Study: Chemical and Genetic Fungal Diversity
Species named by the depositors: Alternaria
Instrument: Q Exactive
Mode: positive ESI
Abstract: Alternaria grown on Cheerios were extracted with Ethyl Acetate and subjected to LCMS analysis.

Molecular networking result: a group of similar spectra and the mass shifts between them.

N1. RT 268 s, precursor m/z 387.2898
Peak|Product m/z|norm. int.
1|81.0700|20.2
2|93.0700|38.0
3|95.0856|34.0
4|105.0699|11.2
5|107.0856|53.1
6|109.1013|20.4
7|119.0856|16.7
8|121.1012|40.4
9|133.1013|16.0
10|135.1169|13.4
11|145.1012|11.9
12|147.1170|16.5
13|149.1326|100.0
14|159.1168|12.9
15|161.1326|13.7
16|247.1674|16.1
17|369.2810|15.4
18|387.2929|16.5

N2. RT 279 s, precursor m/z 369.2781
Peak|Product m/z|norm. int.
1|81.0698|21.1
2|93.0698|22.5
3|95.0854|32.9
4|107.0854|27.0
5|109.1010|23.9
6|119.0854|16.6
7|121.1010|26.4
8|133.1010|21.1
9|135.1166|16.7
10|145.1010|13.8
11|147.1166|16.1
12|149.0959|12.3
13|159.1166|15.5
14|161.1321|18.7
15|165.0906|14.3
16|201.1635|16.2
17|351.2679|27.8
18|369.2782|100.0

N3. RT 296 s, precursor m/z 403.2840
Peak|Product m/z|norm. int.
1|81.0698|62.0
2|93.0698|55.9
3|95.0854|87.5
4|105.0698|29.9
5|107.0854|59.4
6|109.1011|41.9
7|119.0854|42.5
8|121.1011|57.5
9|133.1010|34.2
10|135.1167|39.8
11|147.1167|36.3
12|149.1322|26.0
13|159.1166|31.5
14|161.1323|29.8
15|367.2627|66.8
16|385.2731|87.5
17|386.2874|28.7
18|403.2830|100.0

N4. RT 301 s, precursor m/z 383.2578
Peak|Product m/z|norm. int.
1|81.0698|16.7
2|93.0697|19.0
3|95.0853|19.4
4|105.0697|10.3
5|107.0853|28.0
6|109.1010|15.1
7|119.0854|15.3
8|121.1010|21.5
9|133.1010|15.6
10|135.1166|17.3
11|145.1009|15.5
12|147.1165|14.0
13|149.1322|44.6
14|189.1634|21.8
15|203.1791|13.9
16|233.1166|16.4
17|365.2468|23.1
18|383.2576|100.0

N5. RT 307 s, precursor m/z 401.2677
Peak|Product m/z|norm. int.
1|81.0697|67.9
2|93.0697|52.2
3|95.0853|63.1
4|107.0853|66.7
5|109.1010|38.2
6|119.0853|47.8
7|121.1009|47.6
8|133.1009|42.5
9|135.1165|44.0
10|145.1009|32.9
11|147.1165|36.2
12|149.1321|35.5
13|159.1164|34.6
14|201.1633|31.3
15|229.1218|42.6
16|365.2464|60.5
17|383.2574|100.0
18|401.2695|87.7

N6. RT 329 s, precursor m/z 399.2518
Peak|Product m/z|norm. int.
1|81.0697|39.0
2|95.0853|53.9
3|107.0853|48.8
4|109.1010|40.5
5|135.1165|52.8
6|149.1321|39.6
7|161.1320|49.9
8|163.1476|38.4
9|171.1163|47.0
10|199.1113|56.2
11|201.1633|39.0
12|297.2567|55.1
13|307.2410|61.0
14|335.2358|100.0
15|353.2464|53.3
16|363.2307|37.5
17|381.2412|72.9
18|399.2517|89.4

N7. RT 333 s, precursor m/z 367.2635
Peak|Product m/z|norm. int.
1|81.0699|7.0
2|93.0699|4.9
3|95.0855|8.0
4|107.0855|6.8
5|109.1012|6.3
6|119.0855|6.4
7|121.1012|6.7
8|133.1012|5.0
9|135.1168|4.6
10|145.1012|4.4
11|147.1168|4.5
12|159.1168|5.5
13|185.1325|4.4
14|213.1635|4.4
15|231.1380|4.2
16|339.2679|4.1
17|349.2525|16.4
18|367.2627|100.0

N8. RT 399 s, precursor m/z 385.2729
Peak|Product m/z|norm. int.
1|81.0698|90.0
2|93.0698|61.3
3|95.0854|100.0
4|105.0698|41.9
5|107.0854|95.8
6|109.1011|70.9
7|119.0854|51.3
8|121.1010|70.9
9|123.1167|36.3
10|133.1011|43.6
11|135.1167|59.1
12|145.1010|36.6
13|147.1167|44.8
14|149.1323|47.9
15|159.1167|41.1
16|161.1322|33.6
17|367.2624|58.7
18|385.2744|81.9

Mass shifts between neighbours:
N5 vs N8: delta m/z 15.9948, +O
N8 vs N7: delta m/z 18.0094, +H2O
N3 vs N8: delta m/z 18.0111, +H2O
N1 vs N8: delta m/z 2.0169, +H2
N5 vs N4: delta m/z 18.0099, +H2O
N5 vs N6: delta m/z 2.0159, +H2
N2 vs N7: delta m/z 2.0146, +H2

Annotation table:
N8: [M+H-H2O]+ of terpestacin (C25H38O4); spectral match. CC1=CCC2(C)C(=O)C(O)=C(C(C)CO)C2CC=C(C)C(O)CCC(C)=CCC1
N5: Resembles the [M+H-H2O]+ spectrum of terpestacin (CC1=CCC2(C)C(=O)C(O)=C(C(C)CO)C2CC=C(C)C(O)CCC(C)=CCC1, m/z 385.2737); the precursor differs by +O. That gives C25H37O4+. Most simply an extra oxygen (hydroxylated or oxidized form), position undetermined. The link is tentative.
N7: Composition C25H35O2+; not identified further.
N3: Composition C25H39O4+; not identified further.
N1: Ion formula probably C25H39O3+.
N4: Level 3: related to the [M+H-H2O]+ ion of terpestacin, CC1=CCC2(C)C(=O)C(O)=C(C(C)CO)C2CC=C(C)C(O)CCC(C)=CCC1, with -H2 (-2.0157 Da). Ion formula C25H35O3+. Treat the relationship as a lead only.
N6: Level 3: related to the [M+H-H2O]+ ion of terpestacin, CC1=CCC2(C)C(=O)C(O)=C(C(C)CO)C2CC=C(C)C(O)CCC(C)=CCC1, with +O -H2 (+13.9793 Da). That gives C25H35O4+. The formula is firmer than the structure.
N2: Composition C25H37O2+; not identified further.
